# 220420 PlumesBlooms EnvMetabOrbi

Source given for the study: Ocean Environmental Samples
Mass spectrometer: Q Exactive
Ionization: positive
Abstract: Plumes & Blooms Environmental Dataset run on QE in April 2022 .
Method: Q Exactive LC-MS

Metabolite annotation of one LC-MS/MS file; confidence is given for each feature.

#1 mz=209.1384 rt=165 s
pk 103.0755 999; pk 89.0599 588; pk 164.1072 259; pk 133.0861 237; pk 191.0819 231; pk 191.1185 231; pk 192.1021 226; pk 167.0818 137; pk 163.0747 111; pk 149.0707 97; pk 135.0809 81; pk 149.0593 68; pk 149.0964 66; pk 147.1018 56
Likely formula C9H20O5 ([M+H]+, ion C9H21O5+).
Candidates for C9H20O5 [M+H]+, with the chance of each: COCCOCCOCCOCCO: 44% | none of these: 56%
Fragment ions: 89.0599 C4H9O2+ | 103.0755 C5H11O2+ | 133.0861 C6H13O3+ | 147.1018 C7H15O3+

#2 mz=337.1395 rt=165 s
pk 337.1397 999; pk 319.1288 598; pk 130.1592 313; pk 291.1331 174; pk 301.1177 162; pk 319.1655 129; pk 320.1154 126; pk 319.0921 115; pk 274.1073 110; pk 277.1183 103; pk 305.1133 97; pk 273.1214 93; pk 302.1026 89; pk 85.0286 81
Likely formula C16H20N2O6 ([M+H]+, ion C16H21N2O6+).
Fragment ions: 85.0286 C4H5O2+ | 273.1214 C12H19NO6+• | 274.1073 C15H16NO4+ | 277.1183 C14H17N2O4+ | 301.1177 C16H17N2O4+ | 302.1026 C16H16NO5+ | 305.1133 C15H17N2O5+ | 319.1288 C16H19N2O5+ | 337.1397 C16H21N2O6+ precursor

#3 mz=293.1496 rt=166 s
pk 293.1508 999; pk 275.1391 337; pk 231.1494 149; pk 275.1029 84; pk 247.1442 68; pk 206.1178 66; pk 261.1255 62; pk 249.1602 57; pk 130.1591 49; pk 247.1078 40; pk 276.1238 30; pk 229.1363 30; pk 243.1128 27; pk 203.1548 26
The ion is C15H21N2O4+.
Fragment ions: 203.1548 C13H19N2+ | 206.1178 C12H16NO2+ | 231.1494 C14H19N2O+ | 243.1128 C14H15N2O2+ | 247.1078 C13H15N2O3+ | 247.1442 C14H19N2O2+ | 249.1602 C14H21N2O2+ | 275.1391 C15H19N2O3+ | 276.1238 C15H18NO4+ | 293.1508 C15H21N2O4+ precursor

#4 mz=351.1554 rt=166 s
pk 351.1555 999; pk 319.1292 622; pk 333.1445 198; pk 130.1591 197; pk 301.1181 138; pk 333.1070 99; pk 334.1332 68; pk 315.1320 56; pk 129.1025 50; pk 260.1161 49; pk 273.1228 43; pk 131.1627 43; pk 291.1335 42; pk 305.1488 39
The ion is C17H23N2O6+.
Fragment ions: 129.1025 C6H13N2O+ | 273.1228 C15H17N2O3+ | 291.1335 C15H19N2O4+ | 301.1181 C16H17N2O4+ | 305.1488 C16H21N2O4+ | 319.1292 C16H19N2O5+ | 333.1445 C17H21N2O5+ | 351.1555 C17H23N2O6+ precursor

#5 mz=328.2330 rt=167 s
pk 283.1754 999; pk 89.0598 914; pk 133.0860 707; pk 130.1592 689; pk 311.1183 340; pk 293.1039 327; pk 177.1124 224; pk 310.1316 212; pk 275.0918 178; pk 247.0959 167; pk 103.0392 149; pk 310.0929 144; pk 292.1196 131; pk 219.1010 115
The ion is C14H34NO7+.
Fragment ions: 89.0598 C4H9O2+ | 103.0392 C4H7O3+ | 133.0860 C6H13O3+ | 177.1124 C8H17O4+ | 283.1754 C12H27O7+

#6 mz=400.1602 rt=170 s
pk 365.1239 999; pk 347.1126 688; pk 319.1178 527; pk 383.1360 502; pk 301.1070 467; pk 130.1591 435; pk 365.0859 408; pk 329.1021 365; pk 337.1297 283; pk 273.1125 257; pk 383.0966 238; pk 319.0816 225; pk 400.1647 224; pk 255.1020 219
The ion is C18H26NO9+.
Fragment ions: 255.1020 C16H15O3+ | 273.1125 C16H17O4+ | 301.1070 C17H17O5+ | 319.0816 C16H15O7+ | 319.1178 C17H19O6+ | 329.1021 C18H17O6+ | 347.1126 C18H19O7+ | 365.1239 C18H21O8+ | 400.1647 C18H26NO9+ precursor

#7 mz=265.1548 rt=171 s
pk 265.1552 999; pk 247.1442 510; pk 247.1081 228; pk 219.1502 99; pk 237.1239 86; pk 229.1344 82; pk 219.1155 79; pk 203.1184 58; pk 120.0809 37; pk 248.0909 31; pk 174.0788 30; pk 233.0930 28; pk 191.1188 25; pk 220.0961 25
The ion is C14H21N2O3+.
Fragment ions: 120.0809 C8H10N+ | 191.1188 C11H15N2O+ | 203.1184 C12H15N2O+ | 219.1502 C13H19N2O+ | 220.0961 C12H14NO3+ | 229.1344 C14H17N2O+ | 237.1239 C12H17N2O3+ | 247.1442 C14H19N2O2+ | 265.1552 C14H21N2O3+ precursor

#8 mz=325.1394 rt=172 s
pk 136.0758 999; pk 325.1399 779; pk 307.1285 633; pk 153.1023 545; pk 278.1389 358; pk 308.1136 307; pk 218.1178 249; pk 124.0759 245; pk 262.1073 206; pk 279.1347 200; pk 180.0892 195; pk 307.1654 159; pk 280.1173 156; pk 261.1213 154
The ion is C15H21N2O6+.
Fragment ions: 124.0759 C7H10NO+ | 136.0758 C8H10NO+ | 153.1023 C8H13N2O+ | 180.0892 C9H12N2O2+• | 218.1178 C13H16NO2+ | 262.1073 C14H16NO4+ | 279.1347 C14H19N2O4+ | 280.1173 C14H18NO5+ | 307.1285 C15H19N2O5+ | 308.1136 C15H18NO6+ | 325.1399 C15H21N2O6+ precursor

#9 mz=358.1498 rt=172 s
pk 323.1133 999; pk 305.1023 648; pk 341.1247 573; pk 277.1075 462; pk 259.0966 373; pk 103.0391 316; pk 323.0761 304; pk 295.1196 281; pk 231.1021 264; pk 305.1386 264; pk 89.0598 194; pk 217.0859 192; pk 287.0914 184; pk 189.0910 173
Likely formula C16H20O8 ([M+NH4]+, ion C16H24NO8+).
Fragment ions: 89.0598 C4H9O2+ | 103.0391 C4H7O3+ | 189.0910 C12H13O2+ | 217.0859 C13H13O3+ | 231.1021 C14H15O3+ | 259.0966 C15H15O4+ | 277.1075 C15H17O5+ | 287.0914 C16H15O5+ | 305.1023 C16H17O6+ | 323.1133 C16H19O7+

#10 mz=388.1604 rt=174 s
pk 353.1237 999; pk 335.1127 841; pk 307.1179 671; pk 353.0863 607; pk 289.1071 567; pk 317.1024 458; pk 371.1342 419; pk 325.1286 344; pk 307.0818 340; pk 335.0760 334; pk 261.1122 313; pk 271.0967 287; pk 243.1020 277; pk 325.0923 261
Likely formula C17H22O9 ([M+NH4]+, ion C17H26NO9+).
Fragment ions: 243.1020 C15H15O3+ | 261.1122 C15H17O4+ | 271.0967 C16H15O4+ | 289.1071 C16H17O5+ | 307.0818 C15H15O7+ | 307.1179 C16H19O6+ | 317.1024 C17H17O6+ | 325.0923 C15H17O8+ | 325.1286 C16H21O7+ | 335.1127 C17H19O7+ | 353.1237 C17H21O8+ | 371.1342 C17H23O9+

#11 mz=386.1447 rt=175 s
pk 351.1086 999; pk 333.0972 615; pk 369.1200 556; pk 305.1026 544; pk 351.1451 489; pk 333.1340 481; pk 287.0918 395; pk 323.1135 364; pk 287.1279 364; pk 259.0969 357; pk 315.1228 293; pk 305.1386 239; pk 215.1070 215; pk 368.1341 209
The ion is C17H24NO9+.
Fragment ions: 215.1070 C14H15O2+ | 259.0969 C15H15O4+ | 287.0918 C16H15O5+ | 305.1026 C16H17O6+ | 323.1135 C16H19O7+ | 333.0972 C17H17O7+ | 351.1086 C17H19O8+ | 368.1341 C17H22NO8+

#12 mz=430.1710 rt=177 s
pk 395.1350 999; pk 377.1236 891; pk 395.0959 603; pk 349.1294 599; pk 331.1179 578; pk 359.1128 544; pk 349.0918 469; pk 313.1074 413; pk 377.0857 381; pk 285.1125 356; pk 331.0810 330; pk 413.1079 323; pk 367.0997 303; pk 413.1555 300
Likely formula C19H24O10 ([M+NH4]+, ion C19H28NO10+).
Fragment ions: 285.1125 C17H17O4+ | 313.1074 C18H17O5+ | 331.0810 C17H15O7+ | 331.1179 C18H19O6+ | 349.0918 C17H17O8+ | 349.1294 C18H21O7+ | 359.1128 C19H19O7+ | 377.1236 C19H21O8+ | 395.1350 C19H23O9+

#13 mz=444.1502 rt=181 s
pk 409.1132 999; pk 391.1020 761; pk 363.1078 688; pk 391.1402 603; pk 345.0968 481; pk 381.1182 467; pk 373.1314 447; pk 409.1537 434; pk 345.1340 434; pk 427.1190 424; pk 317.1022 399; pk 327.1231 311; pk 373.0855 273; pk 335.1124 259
Likely formula C19H22O11 ([M+NH4]+, ion C19H26NO11+).
Fragment ions: 317.1022 C17H17O6+ | 335.1124 C17H19O7+ | 345.0968 C18H17O7+ | 363.1078 C18H19O8+ | 381.1182 C18H21O9+ | 391.1020 C19H19O9+ | 409.1132 C19H21O10+

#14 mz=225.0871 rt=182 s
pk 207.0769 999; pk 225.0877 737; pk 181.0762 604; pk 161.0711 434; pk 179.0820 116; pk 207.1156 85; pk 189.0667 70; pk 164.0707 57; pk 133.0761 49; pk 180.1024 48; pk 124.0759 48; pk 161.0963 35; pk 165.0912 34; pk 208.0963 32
Likely formula C10H12N2O4 ([M+H]+, ion C10H13N2O4+).
Fragment ions: 124.0759 C7H10NO+ | 133.0761 C8H9N2+ | 161.0711 C9H9N2O+ | 164.0707 C9H10NO2+ | 179.0820 C9H11N2O2+ | 189.0667 C10H9N2O2+ | 207.0769 C10H11N2O3+ | 225.0877 C10H13N2O4+ precursor

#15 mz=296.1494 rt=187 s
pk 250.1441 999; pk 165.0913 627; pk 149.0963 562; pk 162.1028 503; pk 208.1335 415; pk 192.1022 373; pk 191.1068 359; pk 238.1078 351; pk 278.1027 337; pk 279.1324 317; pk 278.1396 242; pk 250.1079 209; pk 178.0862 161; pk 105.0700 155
Not annotated.

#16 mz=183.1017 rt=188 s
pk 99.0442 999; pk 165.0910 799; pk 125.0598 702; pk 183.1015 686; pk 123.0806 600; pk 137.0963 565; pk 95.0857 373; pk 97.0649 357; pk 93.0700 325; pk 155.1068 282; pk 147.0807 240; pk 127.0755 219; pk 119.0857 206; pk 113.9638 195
The ion is C10H15O3+.
Fragment ions: 93.0700 C7H9+ | 95.0857 C7H11+ | 97.0649 C6H9O+ | 99.0442 C5H7O2+ | 119.0857 C9H11+ | 123.0806 C8H11O+ | 125.0598 C7H9O2+ | 127.0755 C7H11O2+ | 137.0963 C9H13O+ | 147.0807 C10H11O+ | 155.1068 C9H15O2+ | 165.0910 C10H13O2+ | 183.1015 C10H15O3+ precursor

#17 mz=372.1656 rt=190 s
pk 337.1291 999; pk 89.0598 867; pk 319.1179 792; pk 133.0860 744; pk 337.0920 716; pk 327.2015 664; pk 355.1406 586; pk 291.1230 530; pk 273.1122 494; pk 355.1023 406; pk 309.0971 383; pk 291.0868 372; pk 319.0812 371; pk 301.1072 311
The ion is C17H26NO8+.
Fragment ions: 89.0598 C4H9O2+ | 133.0860 C6H13O3+ | 273.1122 C16H17O4+ | 291.0868 C15H15O6+ | 291.1230 C16H19O5+ | 301.1072 C17H17O5+ | 309.0971 C15H17O7+ | 319.1179 C17H19O6+ | 337.1291 C17H21O7+

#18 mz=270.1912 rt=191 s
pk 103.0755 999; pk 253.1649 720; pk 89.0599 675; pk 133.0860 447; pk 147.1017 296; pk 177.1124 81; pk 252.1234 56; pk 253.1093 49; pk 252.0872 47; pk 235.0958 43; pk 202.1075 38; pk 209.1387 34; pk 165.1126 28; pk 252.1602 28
C11H24O6, seen as [M+NH4]+; assigned to 2,5,8,11,14-Pentaoxahexadecan-16-ol, COCCOCCOCCOCCOCCO. Likely class: Organooxygen compounds.
Candidates for C11H24O6 [M+NH4]+, with the chance of each: 2,5,8,11,14-Pentaoxahexadecan-16-ol, COCCOCCOCCOCCOCCO: 94% | none of these: 6%
Fragment ions: 89.0599 C4H9O2+ | 103.0755 C5H11O2+ from *CCOCCOC | 133.0860 C6H13O3+ | 147.1017 C7H15O3+ from *CCOCCOCCOC | 177.1124 C8H17O4+ | 253.1649 C11H25O6+

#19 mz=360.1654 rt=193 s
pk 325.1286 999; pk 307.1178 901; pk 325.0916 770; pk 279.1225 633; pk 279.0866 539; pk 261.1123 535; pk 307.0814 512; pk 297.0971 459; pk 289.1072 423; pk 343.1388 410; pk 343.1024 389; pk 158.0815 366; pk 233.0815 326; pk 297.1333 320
The ion is C16H26NO8+.
Fragment ions: 158.0815 C7H12NO3+ | 233.0815 C13H13O4+ | 261.1123 C15H17O4+ | 279.0866 C14H15O6+ | 279.1225 C15H19O5+ | 289.1072 C16H17O5+ | 297.0971 C14H17O7+ | 297.1333 C15H21O6+ | 307.1178 C16H19O6+ | 325.1286 C16H21O7+ | 343.1388 C16H23O8+

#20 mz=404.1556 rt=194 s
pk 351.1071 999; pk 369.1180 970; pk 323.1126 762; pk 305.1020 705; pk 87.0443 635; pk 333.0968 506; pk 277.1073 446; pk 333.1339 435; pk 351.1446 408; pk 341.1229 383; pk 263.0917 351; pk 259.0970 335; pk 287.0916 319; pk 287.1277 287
Likely formula C17H22O10 ([M+NH4]+, ion C17H26NO10+).
Fragment ions: 87.0443 C4H7O2+ | 259.0970 C15H15O4+ | 263.0917 C14H15O5+ | 277.1073 C15H17O5+ | 287.0916 C16H15O5+ | 305.1020 C16H17O6+ | 323.1126 C16H19O7+ | 333.0968 C17H17O7+ | 341.1229 C16H21O8+ | 351.1071 C17H19O8+ | 369.1180 C17H21O9+

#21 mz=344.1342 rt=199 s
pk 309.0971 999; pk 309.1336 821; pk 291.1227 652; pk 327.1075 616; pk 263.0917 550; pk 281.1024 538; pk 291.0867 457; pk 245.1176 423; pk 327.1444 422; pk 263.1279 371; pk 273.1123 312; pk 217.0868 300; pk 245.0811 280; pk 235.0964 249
Likely formula C15H18O8 ([M+NH4]+, ion C15H22NO8+).
Fragment ions: 217.0868 C13H13O3+ | 235.0964 C13H15O4+ | 245.0811 C14H13O4+ | 263.0917 C14H15O5+ | 281.1024 C14H17O6+ | 291.0867 C15H15O6+ | 309.0971 C15H17O7+ | 327.1075 C15H19O8+

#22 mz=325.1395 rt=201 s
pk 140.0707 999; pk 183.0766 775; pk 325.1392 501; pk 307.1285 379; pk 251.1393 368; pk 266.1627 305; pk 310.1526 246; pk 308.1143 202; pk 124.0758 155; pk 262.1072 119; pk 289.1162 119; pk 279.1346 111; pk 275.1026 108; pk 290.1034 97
The ion is C15H21N2O6+.
Fragment ions: 124.0758 C7H10NO+ | 140.0707 C7H10NO2+ | 183.0766 C8H11N2O3+ | 251.1393 C13H19N2O3+ | 262.1072 C14H16NO4+ | 275.1026 C14H15N2O4+ | 279.1346 C14H19N2O4+ | 290.1034 C15H16NO5+ | 307.1285 C15H19N2O5+ | 325.1392 C15H21N2O6+ precursor

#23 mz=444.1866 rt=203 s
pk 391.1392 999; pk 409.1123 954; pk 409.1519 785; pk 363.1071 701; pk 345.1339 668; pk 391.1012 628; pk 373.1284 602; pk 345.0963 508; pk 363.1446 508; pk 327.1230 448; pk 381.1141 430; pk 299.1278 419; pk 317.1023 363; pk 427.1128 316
The ion is C20H30NO10+.
Fragment ions: 299.1278 C18H19O4+ | 317.1023 C17H17O6+ | 327.1230 C19H19O5+ | 345.0963 C18H17O7+ | 345.1339 C19H21O6+ | 363.1071 C18H19O8+ | 363.1446 C19H23O7+ | 373.1284 C20H21O7+ | 391.1392 C20H23O8+

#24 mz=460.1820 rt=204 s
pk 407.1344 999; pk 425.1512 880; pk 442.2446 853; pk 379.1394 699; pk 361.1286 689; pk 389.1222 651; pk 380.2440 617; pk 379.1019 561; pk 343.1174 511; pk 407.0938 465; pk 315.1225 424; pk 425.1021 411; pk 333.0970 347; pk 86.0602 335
The ion is C20H30NO11+.
Fragment ions: 315.1225 C18H19O5+ | 333.0970 C17H17O7+ | 343.1174 C19H19O6+ | 361.1286 C19H21O7+ | 379.1019 C18H19O9+ | 379.1394 C19H23O8+ | 389.1222 C20H21O8+ | 407.1344 C20H23O9+

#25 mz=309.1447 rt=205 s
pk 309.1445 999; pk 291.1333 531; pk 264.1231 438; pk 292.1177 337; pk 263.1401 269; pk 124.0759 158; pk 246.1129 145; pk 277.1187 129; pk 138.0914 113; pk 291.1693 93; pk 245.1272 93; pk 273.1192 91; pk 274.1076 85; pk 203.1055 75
The ion is C15H21N2O5+.
Fragment ions: 124.0759 C7H10NO+ | 138.0914 C8H12NO+ | 246.1129 C14H16NO3+ | 263.1401 C14H19N2O3+ | 264.1231 C14H18NO4+ | 274.1076 C15H16NO4+ | 277.1187 C14H17N2O4+ | 291.1333 C15H19N2O4+ | 292.1177 C15H18NO5+ | 309.1445 C15H21N2O5+ precursor

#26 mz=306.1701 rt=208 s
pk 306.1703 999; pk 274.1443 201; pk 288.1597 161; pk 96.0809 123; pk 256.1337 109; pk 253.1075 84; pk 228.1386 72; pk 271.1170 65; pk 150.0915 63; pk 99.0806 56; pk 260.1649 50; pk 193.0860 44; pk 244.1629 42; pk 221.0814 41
Likely formula C17H23NO4 ([M+H]+, ion C17H24NO4+).
Fragment ions: 96.0809 C6H10N+ | 99.0806 C6H11O+ | 150.0915 C9H12NO+ | 193.0860 C11H13O3+ | 221.0814 C12H13O4+ | 228.1386 C15H18NO+ | 256.1337 C16H18NO2+ | 260.1649 C16H22NO2+ | 274.1443 C16H20NO3+ | 288.1597 C17H22NO3+ | 306.1703 C17H24NO4+ precursor

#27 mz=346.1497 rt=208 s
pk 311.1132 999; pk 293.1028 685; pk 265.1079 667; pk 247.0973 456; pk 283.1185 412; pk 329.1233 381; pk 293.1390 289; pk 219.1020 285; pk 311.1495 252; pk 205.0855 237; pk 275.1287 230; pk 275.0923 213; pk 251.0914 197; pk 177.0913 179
Likely formula C15H20O8 ([M+NH4]+, ion C15H24NO8+).
Fragment ions: 177.0913 C11H13O2+ | 205.0855 C12H13O3+ | 219.1020 C13H15O3+ | 247.0973 C14H15O4+ | 251.0914 C13H15O5+ | 265.1079 C14H17O5+ | 275.0923 C15H15O5+ | 283.1185 C14H19O6+ | 293.1028 C15H17O6+ | 311.1132 C15H19O7+ | 329.1233 C15H21O8+

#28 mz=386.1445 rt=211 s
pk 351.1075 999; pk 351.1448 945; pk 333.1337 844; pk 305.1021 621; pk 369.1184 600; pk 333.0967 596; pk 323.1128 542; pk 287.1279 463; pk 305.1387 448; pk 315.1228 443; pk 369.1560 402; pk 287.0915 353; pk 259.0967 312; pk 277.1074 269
Likely formula C17H20O9 ([M+NH4]+, ion C17H24NO9+).
Fragment ions: 259.0967 C15H15O4+ | 277.1074 C15H17O5+ | 287.0915 C16H15O5+ | 305.1021 C16H17O6+ | 323.1128 C16H19O7+ | 333.0967 C17H17O7+ | 351.1075 C17H19O8+ | 369.1184 C17H21O9+

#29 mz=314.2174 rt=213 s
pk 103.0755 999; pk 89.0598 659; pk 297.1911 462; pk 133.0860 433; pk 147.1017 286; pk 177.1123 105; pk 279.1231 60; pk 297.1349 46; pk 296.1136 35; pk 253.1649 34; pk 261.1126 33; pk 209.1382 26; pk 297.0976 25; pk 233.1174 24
Likely formula C13H28O7 ([M+NH4]+, ion C13H32NO7+).
Candidates for C13H28O7 [M+NH4]+, with the chance of each: hexaethylene glycol monomethyl ether, COCCOCCOCCOCCOCCOCCO: 46% | none of these: 54%
Fragment ions: 89.0598 C4H9O2+ | 103.0755 C5H11O2+ | 133.0860 C6H13O3+ | 147.1017 C7H15O3+ | 297.1911 C13H29O7+

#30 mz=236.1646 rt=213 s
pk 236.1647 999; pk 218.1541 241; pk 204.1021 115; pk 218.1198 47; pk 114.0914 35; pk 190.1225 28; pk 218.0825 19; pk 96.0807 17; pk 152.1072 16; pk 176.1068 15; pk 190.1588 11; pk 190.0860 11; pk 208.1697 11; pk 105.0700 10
The ion is C14H22NO2+.
Fragment ions: 96.0807 C6H10N+ | 105.0700 C8H9+ | 114.0914 C6H12NO+ | 152.1072 C9H14NO+ | 176.1068 C11H14NO+ | 190.1225 C12H16NO+ | 190.1588 C13H20N+ | 208.1697 C13H22NO+ | 218.1541 C14H20NO+ | 236.1647 C14H22NO2+ precursor

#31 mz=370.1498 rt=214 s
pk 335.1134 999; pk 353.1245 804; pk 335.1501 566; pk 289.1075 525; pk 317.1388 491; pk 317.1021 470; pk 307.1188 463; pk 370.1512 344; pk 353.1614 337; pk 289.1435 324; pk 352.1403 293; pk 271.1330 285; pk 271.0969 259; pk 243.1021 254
The ion is C17H24NO8+.
Fragment ions: 243.1021 C15H15O3+ | 271.0969 C16H15O4+ | 289.1075 C16H17O5+ | 317.1021 C17H17O6+ | 335.1134 C17H19O7+ | 352.1403 C17H22NO7+ | 370.1512 C17H24NO8+ precursor

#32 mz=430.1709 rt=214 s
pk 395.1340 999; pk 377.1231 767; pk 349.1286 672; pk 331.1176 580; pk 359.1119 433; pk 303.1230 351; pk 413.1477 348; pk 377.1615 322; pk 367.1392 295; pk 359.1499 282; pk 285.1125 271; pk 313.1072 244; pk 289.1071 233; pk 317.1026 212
Likely formula C19H24O10 ([M+NH4]+, ion C19H28NO10+).
Fragment ions: 285.1125 C17H17O4+ | 289.1071 C16H17O5+ | 303.1230 C17H19O5+ | 313.1072 C18H17O5+ | 317.1026 C17H17O6+ | 331.1176 C18H19O6+ | 349.1286 C18H21O7+ | 359.1119 C19H19O7+ | 367.1392 C18H23O8+ | 377.1231 C19H21O8+ | 395.1340 C19H23O9+

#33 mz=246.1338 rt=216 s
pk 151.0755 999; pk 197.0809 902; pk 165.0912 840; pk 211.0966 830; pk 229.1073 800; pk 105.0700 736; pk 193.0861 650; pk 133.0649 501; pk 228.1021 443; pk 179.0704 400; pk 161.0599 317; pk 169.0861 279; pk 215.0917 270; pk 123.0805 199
The ion is C11H20NO5+.
Fragment ions: 105.0700 C8H9+ | 123.0805 C8H11O+ | 133.0649 C9H9O+ | 151.0755 C9H11O2+ | 161.0599 C10H9O2+ | 165.0912 C10H13O2+ | 169.0861 C9H13O3+ | 179.0704 C10H11O3+ | 193.0861 C11H13O3+ | 197.0809 C10H13O4+ | 211.0966 C11H15O4+ | 215.0917 C10H15O5+ | 229.1073 C11H17O5+
